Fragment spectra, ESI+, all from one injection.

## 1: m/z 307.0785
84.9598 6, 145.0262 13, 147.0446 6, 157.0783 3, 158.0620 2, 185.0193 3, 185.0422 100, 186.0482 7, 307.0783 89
C13H16NaO7+; most likely C13H16O7 as [M+Na]+. No structure assigned. Class: Organooxygen compounds. RT = 107 s.
Annotated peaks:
  m/z 145.0262 C7H6NaO2+
  m/z 147.0446 C9H7O2+
  m/z 185.0422 C6H10NaO5+
  m/z 307.0783 precursor
Candidates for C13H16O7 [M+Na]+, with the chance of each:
  28% Benzoyl-beta-D-glucoside, O=C(OC1OC(CO)C(O)C(O)C1O)c1ccccc1
  21% Helicin, O=Cc1ccccc1OC1OC(CO)C(O)C(O)C1O
  4% Helicid, O=Cc1ccc(OC2OC(CO)C(O)C(O)C2O)cc1
  47% not listed

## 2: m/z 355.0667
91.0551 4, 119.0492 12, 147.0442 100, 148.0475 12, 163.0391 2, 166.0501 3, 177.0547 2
C15H15O10+; most likely C15H14O10 as [M+H]+. No structure assigned. RT = 116 s.
Annotated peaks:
  m/z 119.0492 C8H7O+
  m/z 147.0442 C9H7O2+
Candidates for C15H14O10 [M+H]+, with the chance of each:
  48% O=C(O)CC(O)(C(=O)O)C(OC(=O)C=Cc1ccc(O)cc1)C(=O)O
  52% not listed

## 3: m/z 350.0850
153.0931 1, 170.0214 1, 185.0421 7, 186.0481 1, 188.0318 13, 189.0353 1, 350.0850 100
C14H17NNaO8+; most likely C14H17NO8 as [M+Na]+. No structure assigned. RT = 101 s.
Annotated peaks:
  m/z 170.0214 C8H5NNaO2+
  m/z 185.0421 C6H10NaO5+
  m/z 188.0318 C8H7NNaO3+
  m/z 350.0850 precursor
Candidates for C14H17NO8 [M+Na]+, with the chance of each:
  34% HBOA + O-Hex, O=C1Nc2ccccc2OC1OC1OC(CO)C(O)C(O)C1O
  5% O=C1Oc2ccccc2NC1OC1OC(CO)C(O)C(O)C1O
  61% not listed

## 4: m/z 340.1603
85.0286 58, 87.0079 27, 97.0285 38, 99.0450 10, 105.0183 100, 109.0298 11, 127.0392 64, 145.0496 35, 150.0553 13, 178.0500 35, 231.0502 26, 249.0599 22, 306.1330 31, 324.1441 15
Ion formula C13H26NO9+; adduct and structure open. RT = 100 s.
Annotated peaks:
  m/z 85.0286 C4H5O2+
  m/z 87.0079 C3H3O3+
  m/z 97.0285 C5H5O2+
  m/z 99.0450 C5H7O2+
  m/z 105.0183 C3H5O4+
  m/z 127.0392 C6H7O3+
  m/z 145.0496 C6H9O4+
  m/z 150.0553 C8H8NO2+
  m/z 178.0500 C9H8NO3+

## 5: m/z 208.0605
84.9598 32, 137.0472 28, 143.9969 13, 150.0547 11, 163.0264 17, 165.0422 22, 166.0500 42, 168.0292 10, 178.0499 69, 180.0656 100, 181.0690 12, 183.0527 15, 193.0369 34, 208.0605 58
Ion formula C10H10NO4+; adduct and structure open. RT = 117 s.
Annotated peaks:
  m/z 137.0472 C7H7NO2+•
  m/z 150.0547 C8H8NO2+ (C2H2O2 lost)
  m/z 163.0264 C8H5NO3+•
  m/z 165.0422 C8H7NO3+•
  m/z 166.0500 C8H8NO3+ (C2H2O lost)
  m/z 168.0292 C7H6NO4+ (C3H4 lost)
  m/z 178.0499 C9H8NO3+ (CH2O lost)
  m/z 180.0656 C9H10NO3+ (CO lost)
  m/z 183.0527 C8H9NO4+•
  m/z 193.0369 C9H7NO4+•
  m/z 208.0605 precursor

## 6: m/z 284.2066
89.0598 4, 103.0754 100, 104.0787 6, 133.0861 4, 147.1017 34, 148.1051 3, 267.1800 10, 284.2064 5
C12H30NO6+; most likely C12H26O6 as [M+NH4]+. No structure assigned. Class: Organooxygen compounds. RT = 130 s.
Annotated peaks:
  m/z 89.0598 C4H9O2+
  m/z 103.0754 C5H11O2+
  m/z 133.0861 C6H13O3+
  m/z 147.1017 C7H15O3+
  m/z 267.1800 C12H27O6+ (NH3 lost)
  m/z 284.2064 precursor
Candidates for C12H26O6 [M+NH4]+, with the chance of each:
  30% 2,5,8,11,14,17-Hexaoxaoctadecane, COCCOCCOCCOCCOCCOC
  13% COCCOCCOCCOCCOCCCO
  4% COCCOCCOCCOCCOCC(C)O
  53% not listed

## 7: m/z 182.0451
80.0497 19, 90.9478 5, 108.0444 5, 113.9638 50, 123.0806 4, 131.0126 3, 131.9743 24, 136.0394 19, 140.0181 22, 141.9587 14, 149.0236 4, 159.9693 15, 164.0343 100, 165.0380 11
C8H8NO4+; most likely C8H7NO4 as [M+H]+. No structure assigned. RT = 109 s.
Annotated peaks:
  m/z 80.0497 C5H6N+
  m/z 108.0444 C6H6NO+ (C2H2O3 lost)
  m/z 136.0394 C7H6NO2+ (CH2O2 lost)
  m/z 164.0343 C8H6NO3+ (H2O lost)
Candidates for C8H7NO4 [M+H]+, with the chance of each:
  36% DIBOA, O=C1C(O)Oc2ccccc2N1O
  9% 4-aminophthalic acid, Nc1ccc(C(=O)O)c(C(=O)O)c1
  5% 5-formamido-2-hydroxybenzoic acid, O=CNc1ccc(O)c(C(=O)O)c1
  4% O=C1Nc2ccc(O)cc2OC1O
  4% 3-Aminophthalic acid, Nc1cccc(C(=O)O)c1C(=O)O
  42% not listed

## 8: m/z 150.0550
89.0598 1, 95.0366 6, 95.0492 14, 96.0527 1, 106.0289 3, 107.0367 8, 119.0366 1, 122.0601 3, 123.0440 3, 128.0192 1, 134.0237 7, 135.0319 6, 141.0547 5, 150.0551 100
Ion formula C8H8NO2+; adduct and structure open. RT = 118 s.
Annotated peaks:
  m/z 95.0366 C5H5NO+•
  m/z 95.0492 C6H7O+ (C2HNO lost)
  m/z 106.0289 C6H4NO+ (C2H4O lost)
  m/z 107.0367 C6H5NO+•
  m/z 122.0601 C7H8NO+ (CO lost)
  m/z 123.0440 C7H7O2+ (HCN lost)
  m/z 134.0237 C7H4NO2+ (CH4 lost)
  m/z 135.0319 C7H5NO2+•
  m/z 150.0551 precursor

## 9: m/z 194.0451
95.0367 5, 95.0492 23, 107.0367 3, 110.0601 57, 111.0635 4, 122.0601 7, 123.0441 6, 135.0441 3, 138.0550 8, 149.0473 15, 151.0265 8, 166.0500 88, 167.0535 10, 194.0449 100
Ion formula C9H8NO4+; adduct and structure open. RT = 130 s.
Annotated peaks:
  m/z 95.0492 C6H7O+ (C3HNO3 lost)
  m/z 110.0601 C6H8NO+ (C3O3 lost)
  m/z 122.0601 C7H8NO+ (C2O3 lost)
  m/z 123.0441 C7H7O2+ (C2HNO2 lost)
  m/z 138.0550 C7H8NO2+ (C2O2 lost)
  m/z 149.0473 C8H7NO2+•
  m/z 166.0500 C8H8NO3+ (CO lost)
  m/z 194.0449 precursor

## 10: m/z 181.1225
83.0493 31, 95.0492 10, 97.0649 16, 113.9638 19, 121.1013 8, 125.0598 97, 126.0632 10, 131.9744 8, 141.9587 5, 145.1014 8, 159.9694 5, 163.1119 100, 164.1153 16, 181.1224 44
C11H17O2+; most likely C11H16O2 as [M+H]+. No structure assigned. RT = 131 s.
Annotated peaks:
  m/z 83.0493 C5H7O+ (C6H10O lost)
  m/z 95.0492 C6H7O+ (C5H10O lost)
  m/z 97.0649 C6H9O+ (C5H8O lost)
  m/z 125.0598 C7H9O2+ (C4H8 lost)
  m/z 145.1014 C11H13+ (2 H2O lost)
  m/z 163.1119 C11H15O+ (H2O lost)
  m/z 181.1224 precursor
Candidates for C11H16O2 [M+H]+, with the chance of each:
  8% 3-methyl-1-(7-oxabicyclo[2.2.1]heptan-2-yl)but-2-en-1-one, CC(C)=CC(=O)C1CC2CCC1O2
  6% 2,2-dimethyl-5,6,7,8-tetrahydro-3H-chromen-4-one, CC1(C)CC(=O)C2=C(CCCC2)O1
  3% CC(C)=CC(=O)CC1CCCC1=O (in silico)
  83% not listed

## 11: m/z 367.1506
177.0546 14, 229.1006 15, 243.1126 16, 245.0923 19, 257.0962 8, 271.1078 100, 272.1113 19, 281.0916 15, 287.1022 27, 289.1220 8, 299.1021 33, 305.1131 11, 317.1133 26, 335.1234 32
C17H23N2O7+; most likely C17H22N2O7 as [M+H]+. No structure assigned. RT = 111 s.
Annotated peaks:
  m/z 177.0546 C10H9O3+
  m/z 243.1126 C14H15N2O2+
  m/z 245.0923 C13H13N2O3+
  m/z 271.1078 C15H15N2O3+ (C2H8O4 lost)
  m/z 281.0916 C16H13N2O3+ (CH10O4 lost)
  m/z 287.1022 C15H15N2O4+ (C2H8O3 lost)
  m/z 299.1021 C16H15N2O4+ (CH8O3 lost)
  m/z 305.1131 C15H17N2O5+ (C2H6O2 lost)
  m/z 317.1133 C16H17N2O5+ (CH6O2 lost)
  m/z 335.1234 C16H19N2O6+ (CH4O lost)

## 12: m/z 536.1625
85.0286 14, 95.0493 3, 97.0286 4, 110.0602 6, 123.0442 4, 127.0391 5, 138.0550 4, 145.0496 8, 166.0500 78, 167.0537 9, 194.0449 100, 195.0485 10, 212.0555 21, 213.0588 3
Ion formula C21H30NO15+; adduct and structure open. Class: Benzoxazines. RT = 121 s.
Annotated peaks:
  m/z 85.0286 C4H5O2+
  m/z 110.0602 C6H8NO+
  m/z 127.0391 C6H7O3+
  m/z 138.0550 C7H8NO2+
  m/z 145.0496 C6H9O4+
  m/z 166.0500 C8H8NO3+
  m/z 194.0449 C9H8NO4+
  m/z 212.0555 C9H10NO5+

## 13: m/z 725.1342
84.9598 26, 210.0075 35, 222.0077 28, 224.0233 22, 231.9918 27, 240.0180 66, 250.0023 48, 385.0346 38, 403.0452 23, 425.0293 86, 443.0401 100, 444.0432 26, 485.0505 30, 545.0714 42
No confident match or formula. RT = 103 s

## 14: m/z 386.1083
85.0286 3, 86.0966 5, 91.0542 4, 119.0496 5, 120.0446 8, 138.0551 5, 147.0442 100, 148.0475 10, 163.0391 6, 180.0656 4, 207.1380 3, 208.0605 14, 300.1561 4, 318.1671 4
Ion formula C16H20NO10+; adduct and structure open. RT = 133 s.
Annotated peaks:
  m/z 119.0496 C8H7O+
  m/z 147.0442 C9H7O2+
  m/z 163.0391 C9H7O3+
  m/z 208.0605 C10H10NO4+
Candidates, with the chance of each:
  18% COC(=O)C(O)(CC(=O)O)C(OC(=O)C=Cc1ccc(O)cc1)C(=O)O as [M+NH4]+
  13% Nc1ccccc1C(=O)OC1OC(COC(=O)CC(=O)O)C(O)C(O)C1O as [M+H]+ (in silico)
  69% not listed

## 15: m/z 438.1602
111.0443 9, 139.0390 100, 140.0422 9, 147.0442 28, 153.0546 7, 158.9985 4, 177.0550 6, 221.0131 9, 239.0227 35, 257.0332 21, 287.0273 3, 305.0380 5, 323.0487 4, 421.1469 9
Ion formula C17H28NO12+; adduct and structure open. RT = 114 s.
Annotated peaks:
  m/z 111.0443 C6H7O2+
  m/z 139.0390 C7H7O3+
  m/z 147.0442 C9H7O2+
  m/z 153.0546 C8H9O3+
  m/z 177.0550 C10H9O3+
  m/z 221.0131 C3H9O11+

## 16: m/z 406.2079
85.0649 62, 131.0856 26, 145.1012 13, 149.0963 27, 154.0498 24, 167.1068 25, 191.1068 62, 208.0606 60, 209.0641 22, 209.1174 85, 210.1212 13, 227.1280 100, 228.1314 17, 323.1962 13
Ion formula C18H32NO9+; adduct and structure open. Class: Fatty Acyls. RT = 118 s.
Annotated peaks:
  m/z 85.0649 C5H9O+
  m/z 131.0856 C10H11+
  m/z 145.1012 C11H13+
  m/z 149.0963 C10H13O+
  m/z 154.0498 C7H8NO3+
  m/z 167.1068 C10H15O2+
  m/z 191.1068 C12H15O2+
  m/z 208.0606 C10H10NO4+
  m/z 209.1174 C12H17O3+
  m/z 227.1280 C12H19O4+

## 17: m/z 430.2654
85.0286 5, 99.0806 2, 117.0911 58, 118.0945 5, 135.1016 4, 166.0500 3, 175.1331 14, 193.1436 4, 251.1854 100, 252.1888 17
C18H40NO10+; most likely C18H36O10 as [M+NH4]+. No structure assigned. Class: Organooxygen compounds. RT = 128 s.
Annotated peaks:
  m/z 85.0286 C4H5O2+
  m/z 117.0911 C6H13O2+
  m/z 135.1016 C6H15O3+
  m/z 175.1331 C9H19O3+
  m/z 251.1854 C12H27O5+

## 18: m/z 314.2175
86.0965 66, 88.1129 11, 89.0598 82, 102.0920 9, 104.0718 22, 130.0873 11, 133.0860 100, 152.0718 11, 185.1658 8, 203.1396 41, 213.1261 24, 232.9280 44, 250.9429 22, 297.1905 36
Ion formula C13H32NO7+; adduct and structure open. RT = 113 s.
Annotated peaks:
  m/z 89.0598 C4H9O2+
  m/z 133.0860 C6H13O3+
  m/z 297.1905 C13H29O7+ (NH3 lost)

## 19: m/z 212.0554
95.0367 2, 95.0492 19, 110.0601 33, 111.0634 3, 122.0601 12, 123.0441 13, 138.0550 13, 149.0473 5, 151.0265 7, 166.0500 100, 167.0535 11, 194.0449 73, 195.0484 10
Ion formula C9H10NO5+; adduct and structure open. Class: Benzoxazines. RT = 118 s.
Annotated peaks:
  m/z 95.0492 C6H7O+
  m/z 110.0601 C6H8NO+
  m/z 122.0601 C7H8NO+ (C2H2O4 lost)
  m/z 123.0441 C7H7O2+ (C2H3NO3 lost)
  m/z 138.0550 C7H8NO2+ (C2H2O3 lost)
  m/z 166.0500 C8H8NO3+ (CH2O2 lost)
  m/z 194.0449 C9H8NO4+ (H2O lost)

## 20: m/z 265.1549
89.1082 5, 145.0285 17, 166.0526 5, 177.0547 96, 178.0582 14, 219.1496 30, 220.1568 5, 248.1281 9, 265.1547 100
Ion formula C14H21N2O3+; adduct and structure open. Class: Cinnamic acids and derivatives. RT = 99 s.
Annotated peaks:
  m/z 89.1082 C4H13N2+
  m/z 145.0285 C9H5O2+
  m/z 177.0547 C10H9O3+ (C4H12N2 lost)
  m/z 219.1496 C13H19N2O+ (CH2O2 lost)
  m/z 248.1281 C14H18NO3+ (NH3 lost)
  m/z 265.1547 precursor

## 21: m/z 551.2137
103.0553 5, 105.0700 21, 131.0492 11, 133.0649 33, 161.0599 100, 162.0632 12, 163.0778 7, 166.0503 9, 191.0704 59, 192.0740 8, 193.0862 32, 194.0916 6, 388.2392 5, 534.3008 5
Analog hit: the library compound | COc1ccc(C(OC2OC(CO)C(O)C(O)C2O)C(CO)Oc2ccc(C=CCO)cc2OC)cc1O | [M+H-H2O]+ | delta +30.0106 | +CH2O. That gives C27H35O12+. The formula is firmer than the structure. RT = 136 s.
Annotated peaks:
  m/z 103.0553 C8H7+
  m/z 105.0700 C8H9+
  m/z 131.0492 C9H7O+
  m/z 133.0649 C9H9O+
  m/z 161.0599 C10H9O2+
  m/z 191.0704 C11H11O3+
  m/z 193.0862 C11H13O3+

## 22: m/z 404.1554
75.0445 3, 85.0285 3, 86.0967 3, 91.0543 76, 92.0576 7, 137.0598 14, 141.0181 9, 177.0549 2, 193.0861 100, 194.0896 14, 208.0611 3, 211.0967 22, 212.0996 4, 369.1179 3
C17H26NO10+; most likely C17H22O10 as [M+NH4]+. No structure assigned. Class: Organooxygen compounds. RT = 134 s.
Annotated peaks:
  m/z 91.0543 C7H7+
  m/z 137.0598 C8H9O2+
  m/z 141.0181 C6H5O4+
  m/z 193.0861 C11H13O3+
  m/z 211.0967 C11H15O4+
Candidates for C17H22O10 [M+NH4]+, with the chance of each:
  7% O=C(Cc1ccccc1)OCC(CO)OC1OC(C(=O)O)C(O)C(O)C1O (in silico)
  4% O=C(Cc1ccccc1)OCC(O)COC1OC(C(=O)O)C(O)C(O)C1O (in silico)
  89% not listed

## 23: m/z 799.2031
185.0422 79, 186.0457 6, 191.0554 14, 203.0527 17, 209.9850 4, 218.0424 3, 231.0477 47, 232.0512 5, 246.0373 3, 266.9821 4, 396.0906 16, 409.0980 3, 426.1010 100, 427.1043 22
Unassigned. RT = 122 s

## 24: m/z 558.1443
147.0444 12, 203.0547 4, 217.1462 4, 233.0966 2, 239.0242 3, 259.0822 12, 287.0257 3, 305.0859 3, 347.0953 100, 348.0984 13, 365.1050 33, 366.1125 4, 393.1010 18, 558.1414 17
C21H29NNaO15+; most likely C21H29NO15 as [M+Na]+. No structure assigned. RT = 106 s.
Annotated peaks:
  m/z 147.0444 C9H7O2+
  m/z 259.0822 C11H15O7+
  m/z 347.0953 C12H20NaO10+
  m/z 365.1050 C12H22NaO11+
  m/z 558.1414 precursor
Candidates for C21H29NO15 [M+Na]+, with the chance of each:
  7% COc1ccc2c(c1)OC(OC1OC(COC3OC(CO)C(O)C(O)C3O)C(O)C(O)C1O)C(=O)N2O (in silico)
  5% COc1ccc2c(c1)OC(OC1OC(CO)C(OC3OC(CO)C(O)C(O)C3O)C(O)C1O)C(=O)N2O (in silico)
  88% not listed

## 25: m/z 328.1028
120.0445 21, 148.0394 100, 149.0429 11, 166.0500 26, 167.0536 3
C14H18NO8+; most likely C14H17NO8 as [M+H]+. No structure assigned. RT = 101 s.
Annotated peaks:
  m/z 120.0445 C7H6NO+
  m/z 148.0394 C8H6NO2+
  m/z 166.0500 C8H8NO3+
Candidates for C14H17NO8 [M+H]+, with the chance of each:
  37% HBOA + O-Hex, O=C1Nc2ccccc2OC1OC1OC(CO)C(O)C(O)C1O
  11% O=C1Oc2ccccc2NC1OC1OC(CO)C(O)C(O)C1O
  52% not listed

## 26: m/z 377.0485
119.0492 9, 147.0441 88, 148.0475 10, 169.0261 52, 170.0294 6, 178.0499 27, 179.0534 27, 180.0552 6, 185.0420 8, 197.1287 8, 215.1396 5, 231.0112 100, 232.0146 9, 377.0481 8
C15H14NaO10+; most likely C15H14O10 as [M+Na]+. No structure assigned. RT = 115 s.
Annotated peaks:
  m/z 119.0492 C8H7O+
  m/z 147.0441 C9H7O2+
  m/z 169.0261 C9H6NaO2+
  m/z 231.0112 C6H8NaO8+
  m/z 377.0481 precursor
Candidates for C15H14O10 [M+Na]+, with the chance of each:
  44% O=C(O)CC(O)(C(=O)O)C(OC(=O)C=Cc1ccc(O)cc1)C(=O)O
  56% not listed

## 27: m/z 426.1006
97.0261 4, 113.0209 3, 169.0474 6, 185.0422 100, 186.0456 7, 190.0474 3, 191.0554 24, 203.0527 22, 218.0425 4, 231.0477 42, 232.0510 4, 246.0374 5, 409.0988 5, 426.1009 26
C16H21NNaO11+; most likely C16H21NO11 as [M+Na]+. No structure assigned. Class: Organooxygen compounds. RT = 120 s.
Annotated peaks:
  m/z 169.0474 C6H10NaO4+
  m/z 185.0422 C6H10NaO5+
  m/z 191.0554 C7H11O6+
  m/z 203.0527 C6H12NaO6+
  m/z 231.0477 C7H12NaO7+
  m/z 246.0374 C10H9NNaO5+
  m/z 426.1009 precursor
Candidates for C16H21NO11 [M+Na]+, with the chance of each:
  46% COc1ccc2c(c1OC)OC(OC1OC(CO)C(O)C(O)C1O)C(=O)N2O
  5% COc1ccc2c(c1)OC(O)(C1(O)C(O)OC(CO)C(O)C1O)C(=O)N2OC
  4% COc1cc2c(cc1OC)N(O)C(=O)C(OC1OC(CO)C(O)C(O)C1O)O2 (in silico)
  4% COc1c(CO)ccc2c1OC(OC1OC(CO)C(O)C(O)C1O)C(=O)N2O
  41% not listed

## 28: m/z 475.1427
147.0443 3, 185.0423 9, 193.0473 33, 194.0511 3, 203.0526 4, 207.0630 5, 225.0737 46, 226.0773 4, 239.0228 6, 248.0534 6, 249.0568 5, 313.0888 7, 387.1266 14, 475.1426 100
C18H28NaO13+; most likely C18H28O13 as [M+Na]+. No structure assigned. RT = 114 s.
Annotated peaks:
  m/z 147.0443 C9H7O2+
  m/z 185.0423 C6H10NaO5+
  m/z 193.0473 C8H10NaO4+
  m/z 203.0526 C6H12NaO6+
  m/z 207.0630 C9H12NaO4+
  m/z 225.0737 C9H14NaO5+
  m/z 248.0534 C9H12O8+•
  m/z 249.0568 C7H14NaO8+
  m/z 313.0888 C12H18NaO8+
  m/z 475.1426 precursor

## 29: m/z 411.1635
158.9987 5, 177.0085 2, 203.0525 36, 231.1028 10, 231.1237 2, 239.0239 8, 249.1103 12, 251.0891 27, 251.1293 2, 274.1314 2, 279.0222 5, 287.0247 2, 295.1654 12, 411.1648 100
C18H28NaO9+; most likely C18H28O9 as [M+Na]+. No structure assigned. RT = 108 s.
Annotated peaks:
  m/z 203.0525 C6H12NaO6+
  m/z 231.1237 C11H19O5+
  m/z 249.1103 C12H18NaO4+
  m/z 251.0891 C11H16NaO5+
  m/z 251.1293 C14H19O4+
  m/z 411.1648 precursor
Candidates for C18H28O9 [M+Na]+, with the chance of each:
  8% CC=CC(CC1C(=O)CCC1CC(=O)O)OC1OC(CO)C(O)C(O)C1O
  4% beta-Glucopyranosyl-11-hydroxyjasmonic acid, CC(C=CCC1C(=O)CCC1CC(=O)O)OC1OC(CO)C(O)C(O)C1O
  88% not listed

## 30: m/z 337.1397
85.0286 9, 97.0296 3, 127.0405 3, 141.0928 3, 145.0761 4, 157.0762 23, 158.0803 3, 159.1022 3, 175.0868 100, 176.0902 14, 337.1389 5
C16H21N2O6+; most likely C16H20N2O6 as [M+H]+. No structure assigned. RT = 99 s.
Annotated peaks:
  m/z 85.0286 C4H5O2+
  m/z 157.0762 C10H9N2+
  m/z 175.0868 C10H11N2O+
  m/z 337.1389 precursor

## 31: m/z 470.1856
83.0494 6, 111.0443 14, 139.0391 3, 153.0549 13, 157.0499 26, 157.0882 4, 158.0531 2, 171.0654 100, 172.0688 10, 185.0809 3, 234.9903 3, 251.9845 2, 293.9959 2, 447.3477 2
C18H32NO13+; most likely C18H28O13 as [M+NH4]+. No structure assigned. RT = 123 s.
Annotated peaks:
  m/z 83.0494 C5H7O+
  m/z 111.0443 C6H7O2+
  m/z 153.0549 C8H9O3+
  m/z 157.0499 C7H9O4+
  m/z 171.0654 C8H11O4+

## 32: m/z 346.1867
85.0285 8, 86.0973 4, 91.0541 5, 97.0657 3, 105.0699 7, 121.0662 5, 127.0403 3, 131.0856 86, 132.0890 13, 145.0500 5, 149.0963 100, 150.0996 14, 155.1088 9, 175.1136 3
C16H28NO7+; most likely C16H24O7 as [M+NH4]+. No structure assigned. RT = 116 s.
Annotated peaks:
  m/z 85.0285 C4H5O2+
  m/z 91.0541 C7H7+
  m/z 105.0699 C8H9+
  m/z 131.0856 C10H11+
  m/z 145.0500 C6H9O4+
  m/z 149.0963 C10H13O+

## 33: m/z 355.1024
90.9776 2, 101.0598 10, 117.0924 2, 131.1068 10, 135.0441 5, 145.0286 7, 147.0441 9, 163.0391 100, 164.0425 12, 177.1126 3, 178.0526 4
Formula C16H18O9, ion [M+H]+. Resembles Chlorogenic Acid (O=C(C=Cc1ccc(O)c(O)c1)OC1CC(O)(C(=O)O)CC(O)C1O) but not peak for peak; possibly an isomer. Ambiguous: Cryptochlorogenic acid (O=C(C=Cc1ccc(O)c(O)c1)OC1C(O)CC(O)(C(=O)O)CC1O) fits too. (Organooxygen compounds). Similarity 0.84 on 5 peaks. RT = 107 s.
Annotated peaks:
  m/z 135.0441 C8H7O2+
  m/z 145.0286 C9H5O2+
  m/z 163.0391 C9H7O3+

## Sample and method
Source: Zea mays
Acquired on: Q-Exactive
Preparation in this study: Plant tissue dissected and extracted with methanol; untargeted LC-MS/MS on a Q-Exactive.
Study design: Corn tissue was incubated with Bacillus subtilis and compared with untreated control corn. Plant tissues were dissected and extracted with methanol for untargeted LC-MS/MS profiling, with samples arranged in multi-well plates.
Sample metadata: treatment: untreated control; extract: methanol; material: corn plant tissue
Project: Corn-Bacillus Interaction V
Keywords: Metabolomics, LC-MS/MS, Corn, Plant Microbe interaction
